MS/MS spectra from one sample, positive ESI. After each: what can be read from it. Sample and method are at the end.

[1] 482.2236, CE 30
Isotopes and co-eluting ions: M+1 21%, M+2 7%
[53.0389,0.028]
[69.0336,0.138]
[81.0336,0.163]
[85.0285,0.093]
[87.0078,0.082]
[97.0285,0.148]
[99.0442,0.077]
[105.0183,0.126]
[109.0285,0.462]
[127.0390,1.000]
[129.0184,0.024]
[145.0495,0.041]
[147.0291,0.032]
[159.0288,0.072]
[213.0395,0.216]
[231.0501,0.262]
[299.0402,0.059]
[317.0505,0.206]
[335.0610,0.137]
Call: Likely formula C20H32O12 ([M+NH4]+, ion C20H36NO12+). Confidence 0.99. RT 386 s.
Peaks: 69.0336 C4H5O+ | 81.0336 C5H5O+ | 85.0285 C4H5O2+ | 87.0078 C3H3O3+ | 97.0285 C5H5O2+ | 99.0442 C5H7O2+ | 105.0183 C3H5O4+ | 109.0285 C6H5O2+ | 127.0390 C6H7O3+ | 145.0495 C6H9O4+ | 159.0288 C6H7O5+ | 213.0395 C9H9O6+ | 231.0501 C9H11O7+

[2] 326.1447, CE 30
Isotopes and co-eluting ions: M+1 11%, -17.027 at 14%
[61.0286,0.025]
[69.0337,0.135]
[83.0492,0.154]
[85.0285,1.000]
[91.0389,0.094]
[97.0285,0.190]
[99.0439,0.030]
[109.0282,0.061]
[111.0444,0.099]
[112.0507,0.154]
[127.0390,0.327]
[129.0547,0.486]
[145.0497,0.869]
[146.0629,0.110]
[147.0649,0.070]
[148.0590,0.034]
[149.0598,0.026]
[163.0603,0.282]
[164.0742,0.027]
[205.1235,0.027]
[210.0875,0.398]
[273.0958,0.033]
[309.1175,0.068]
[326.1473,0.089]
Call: Likely formula C12H20O9 ([M+NH4]+, ion C12H24NO9+). Class: Organooxygen compounds. Confidence 0.99. RT 387 s.
Ranked candidates for C12H20O9 [M+NH4]+: 0.08 OCC1OC(OC2C(O)C=COC2CO)C(O)C(O)C1O | 0.06 OCC1OC(OC2C3COC2C(O)CO3)C(O)C(O)C1O | 0.03 OCC1OC(OC2COC3C(O)COC23)C(O)C(O)C1O (in silico) | 0.83 not listed
Peaks: 69.0337 C4H5O+ | 83.0492 C5H7O+ | 85.0285 C4H5O2+ | 91.0389 C3H7O3+ | 97.0285 C5H5O2+ | 109.0282 C6H5O2+ | 111.0444 C6H7O2+ | 127.0390 C6H7O3+ | 129.0547 C6H9O3+ | 145.0497 C6H9O4+ | 147.0649 C6H11O4+ | 163.0603 C6H11O5+ | 309.1175 C12H21O9+ | 326.1473 precursor

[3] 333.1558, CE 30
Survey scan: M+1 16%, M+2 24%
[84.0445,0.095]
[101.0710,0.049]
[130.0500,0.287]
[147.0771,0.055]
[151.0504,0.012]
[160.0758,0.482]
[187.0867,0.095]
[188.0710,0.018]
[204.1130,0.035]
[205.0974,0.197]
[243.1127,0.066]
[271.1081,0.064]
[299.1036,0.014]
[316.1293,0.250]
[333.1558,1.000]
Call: Likely formula C16H20N4O4 ([M+H]+, ion C16H21N4O4+). Class: Carboxylic acids and derivatives. Confidence 0.86. RT 388 s.
Peaks: 84.0445 C4H6NO+ | 101.0710 C4H9N2O+ | 130.0500 C5H8NO3+ | 147.0771 C5H11N2O3+ | 160.0758 C10H10NO+ | 187.0867 C11H11N2O+ | 204.1130 C11H14N3O+ | 205.0974 C11H13N2O2+ | 243.1127 C14H15N2O2+ | 271.1081 C15H15N2O3+ | 316.1293 C16H18N3O4+ | 333.1558 precursor

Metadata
Organism or sample type: Arabidopsis thaliana
MS platform: Thermo Q Exactive HF hybrid Orbitrap
Run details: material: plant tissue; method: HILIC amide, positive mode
Dataset: Arabidopsis Nit1 knockout metabolomics
